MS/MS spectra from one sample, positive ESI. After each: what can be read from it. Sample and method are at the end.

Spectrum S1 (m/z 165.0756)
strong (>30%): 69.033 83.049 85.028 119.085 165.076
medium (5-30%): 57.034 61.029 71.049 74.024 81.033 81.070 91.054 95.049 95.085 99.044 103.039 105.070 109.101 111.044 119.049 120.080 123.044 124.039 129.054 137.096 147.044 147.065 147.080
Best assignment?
Ion formula C6H13O5+; adduct and structure open. Estimated probability 1.00. Elutes at 19 s.
Assigned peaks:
  57.034: C3H5O+
  61.029: C2H5O2+
  69.033: C4H5O+ (loss of C2H8O4)
  71.049: C4H7O+ (loss of C2H6O4)
  81.033: C5H5O+ (loss of CH8O4)
  83.049: C5H7O+ (loss of CH6O4)
  85.028: C4H5O2+ (loss of C2H8O3)
  99.044: C5H7O2+ (loss of CH6O3)
  103.039: C4H7O3+ (loss of C2H6O2)
  111.044: C6H7O2+ (loss of 3 H2O)
  129.054: C6H9O3+ (loss of 2 H2O)
  147.065: C6H11O4+ (loss of H2O)
  165.076: C6H13O5+ precursor

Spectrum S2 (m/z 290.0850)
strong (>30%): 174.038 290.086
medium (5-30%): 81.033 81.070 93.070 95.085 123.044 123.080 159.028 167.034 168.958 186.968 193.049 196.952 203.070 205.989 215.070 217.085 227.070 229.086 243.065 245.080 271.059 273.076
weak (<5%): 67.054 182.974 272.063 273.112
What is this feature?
Ion C10H13N5NaO4+, likely [M+Na]+ of C10H13N5O4; structure open. Estimated probability 0.91. Elutes at 23 s.
Assigned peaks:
  67.054: C5H7+
  81.033: C5H5O+
  81.070: C6H9+
  93.070: C7H9+
  95.085: C7H11+
  123.044: C7H7O2+
  159.028: C5H4N4NaO+
  174.038: C5H5N5NaO+
  290.086: C10H13N5NaO4+ precursor

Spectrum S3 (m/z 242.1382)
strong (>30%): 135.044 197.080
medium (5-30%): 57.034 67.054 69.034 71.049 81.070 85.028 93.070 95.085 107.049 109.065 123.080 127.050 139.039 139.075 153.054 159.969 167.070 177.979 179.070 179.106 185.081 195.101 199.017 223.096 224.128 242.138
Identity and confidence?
Ion C12H20NO4+, likely [M+NH4]+ of C12H16O4; structure open. Estimated probability 0.92. Elutes at 24 s.
Assigned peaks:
  57.034: C3H5O+
  67.054: C5H7+
  69.034: C4H5O+
  71.049: C4H7O+
  81.070: C6H9+
  85.028: C4H5O2+
  93.070: C7H9+
  95.085: C7H11+
  107.049: C7H7O+
  109.065: C7H9O+
  123.080: C8H11O+
  139.039: C7H7O3+
  139.075: C8H11O2+
  153.054: C8H9O3+ (loss of C4H11NO)
  167.070: C9H11O3+ (loss of C3H9NO)
  179.070: C10H11O3+ (loss of C2H9NO)
  179.106: C11H15O2+ (loss of CH5NO2)
  185.081: C9H13O4+ (loss of C3H7N)
  195.101: C11H15O3+ (loss of CH5NO)
  197.080: C10H13O4+ (loss of C2H7N)
  224.128: C12H18NO3+ (loss of H2O)
  242.138: C12H20NO4+ precursor

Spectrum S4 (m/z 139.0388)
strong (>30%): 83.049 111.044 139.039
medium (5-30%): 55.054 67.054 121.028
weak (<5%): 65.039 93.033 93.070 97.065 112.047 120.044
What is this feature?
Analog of Hydroquinone (Oc1ccc(O)cc1); mass difference +27.9949, +CO. So [M+H]+ of C7H6O3. Treat the relationship as a lead only. Elutes at 32 s.
Assigned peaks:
  55.054: C4H7+ (loss of C3O3)
  65.039: C5H5+ (loss of C2H2O3)
  67.054: C5H7+ (loss of C2O3)
  83.049: C5H7O+ (loss of C2O2)
  93.033: C6H5O+ (loss of CH2O2)
  111.044: C6H7O2+ (loss of CO)
  139.039: C7H7O3+ precursor

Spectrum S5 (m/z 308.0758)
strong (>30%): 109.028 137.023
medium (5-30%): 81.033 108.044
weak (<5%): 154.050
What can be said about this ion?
Ion formula C14H14NO7+; adduct and structure open. Estimated probability 0.99. Elutes at 38 s.
Assigned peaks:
  81.033: C5H5O+
  108.044: C6H6NO+
  109.028: C6H5O2+
  137.023: C7H5O3+
  154.050: C7H8NO3+

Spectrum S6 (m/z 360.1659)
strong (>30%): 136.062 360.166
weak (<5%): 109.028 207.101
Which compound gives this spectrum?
Ion C17H22N5O4+, likely [M+H]+ of C17H21N5O4; structure open. Estimated probability 0.90. Elutes at 41 s.
Assigned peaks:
  109.028: C6H5O2+
  136.062: C5H6N5+
  207.101: C12H15O3+
  360.166: C17H22N5O4+ precursor

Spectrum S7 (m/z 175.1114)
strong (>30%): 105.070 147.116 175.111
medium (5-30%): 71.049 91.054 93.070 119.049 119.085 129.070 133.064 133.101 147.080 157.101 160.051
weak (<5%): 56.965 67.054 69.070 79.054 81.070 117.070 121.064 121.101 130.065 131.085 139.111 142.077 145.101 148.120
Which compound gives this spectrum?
Ion formula C12H15O+; adduct and structure open. Estimated probability 1.00. Elutes at 44 s.
Assigned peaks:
  67.054: C5H7+
  69.070: C5H9+
  71.049: C4H7O+
  79.054: C6H7+ (loss of C6H8O)
  81.070: C6H9+ (loss of C6H6O)
  91.054: C7H7+ (loss of C5H8O)
  93.070: C7H9+ (loss of C5H6O)
  105.070: C8H9+ (loss of C4H6O)
  117.070: C9H9+ (loss of C3H6O)
  119.049: C8H7O+ (loss of C4H8)
  119.085: C9H11+ (loss of C3H4O)
  121.064: C8H9O+ (loss of C4H6)
  129.070: C10H9+ (loss of C2H6O)
  131.085: C10H11+ (loss of C2H4O)
  133.064: C9H9O+ (loss of C3H6)
  133.101: C10H13+ (loss of C2H2O)
  142.077: C11H10+•
  145.101: C11H13+ (loss of CH2O)
  147.080: C10H11O+ (loss of C2H4)
  147.116: C11H15+ (loss of CO)
  157.101: C12H13+ (loss of H2O)
  175.111: C12H15O+ precursor

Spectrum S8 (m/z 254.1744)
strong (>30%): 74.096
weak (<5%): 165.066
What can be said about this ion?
Ion formula C14H24NO3+; adduct and structure open. Estimated probability 1.00. Elutes at 58 s.

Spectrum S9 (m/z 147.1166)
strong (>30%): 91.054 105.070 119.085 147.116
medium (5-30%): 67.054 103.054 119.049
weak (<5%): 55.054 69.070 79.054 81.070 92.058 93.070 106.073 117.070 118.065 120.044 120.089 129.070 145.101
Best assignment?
Ion formula C11H15+; adduct and structure open. Estimated probability 1.00. Elutes at 60 s.
Assigned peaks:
  55.054: C4H7+ (loss of C7H8)
  67.054: C5H7+ (loss of C6H8)
  69.070: C5H9+ (loss of C6H6)
  79.054: C6H7+ (loss of C5H8)
  81.070: C6H9+ (loss of C5H6)
  91.054: C7H7+ (loss of C4H8)
  93.070: C7H9+ (loss of C4H6)
  103.054: C8H7+ (loss of C3H8)
  105.070: C8H9+ (loss of C3H6)
  117.070: C9H9+ (loss of C2H6)
  119.085: C9H11+ (loss of C2H4)
  147.116: C11H15+ precursor

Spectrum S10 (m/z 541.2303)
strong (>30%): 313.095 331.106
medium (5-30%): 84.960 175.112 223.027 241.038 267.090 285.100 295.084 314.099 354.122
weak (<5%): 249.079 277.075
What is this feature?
Not annotated. Elutes at 61 s.

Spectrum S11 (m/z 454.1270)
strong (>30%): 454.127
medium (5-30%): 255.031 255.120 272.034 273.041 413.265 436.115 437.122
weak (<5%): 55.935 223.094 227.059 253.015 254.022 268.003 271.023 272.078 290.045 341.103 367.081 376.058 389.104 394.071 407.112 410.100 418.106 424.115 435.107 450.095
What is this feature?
Precursor ion composition C20H17FN7O5+; no structure assigned. Elutes at 80 s.
Assigned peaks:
  227.059: C10H10FNO4+•
  341.103: C17H14FN4O3+
  389.104: C19H12FN7O2+•
  394.071: C19H11FN4O5+•
  407.112: C19H14FN7O3+•
  410.100: C18H13FN7O4+ (loss of C2H4O)
  418.106: C20H13FN7O3+ (loss of 2 H2O)
  424.115: C19H15FN7O4+ (loss of CH2O)
  435.107: C20H14FN7O4+•
  436.115: C20H15FN7O4+ (loss of H2O)
  437.122: C20H16FN7O4+•
  454.127: C20H17FN7O5+ precursor

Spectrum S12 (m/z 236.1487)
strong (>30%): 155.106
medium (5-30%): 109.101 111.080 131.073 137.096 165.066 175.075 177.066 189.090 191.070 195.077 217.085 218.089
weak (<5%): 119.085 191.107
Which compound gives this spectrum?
Ion C10H22NO5+, likely [M+NH4]+ of C10H18O5; structure open. Estimated probability 0.99. Elutes at 85 s.
Assigned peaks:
  109.101: C8H13+
  111.080: C7H11O+
  119.085: C9H11+
  137.096: C9H13O+ (loss of CH9NO4)
  155.106: C9H15O2+ (loss of CH7NO3)
Possible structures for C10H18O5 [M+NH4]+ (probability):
  2-Hydroxydecanedioic acid, O=C(O)CCCCCCCC(O)C(=O)O 15%
  other 85%

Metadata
Species: Alternaria
MS platform: Q Exactive
Preparation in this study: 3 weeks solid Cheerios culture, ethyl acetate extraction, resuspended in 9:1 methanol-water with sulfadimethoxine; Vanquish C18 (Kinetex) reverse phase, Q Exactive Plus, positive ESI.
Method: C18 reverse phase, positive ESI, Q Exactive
Material: fungal culture extract
Extract: ethyl acetate
Time: 3 weeks
Title: Chemical and Genetic Fungal Diversity
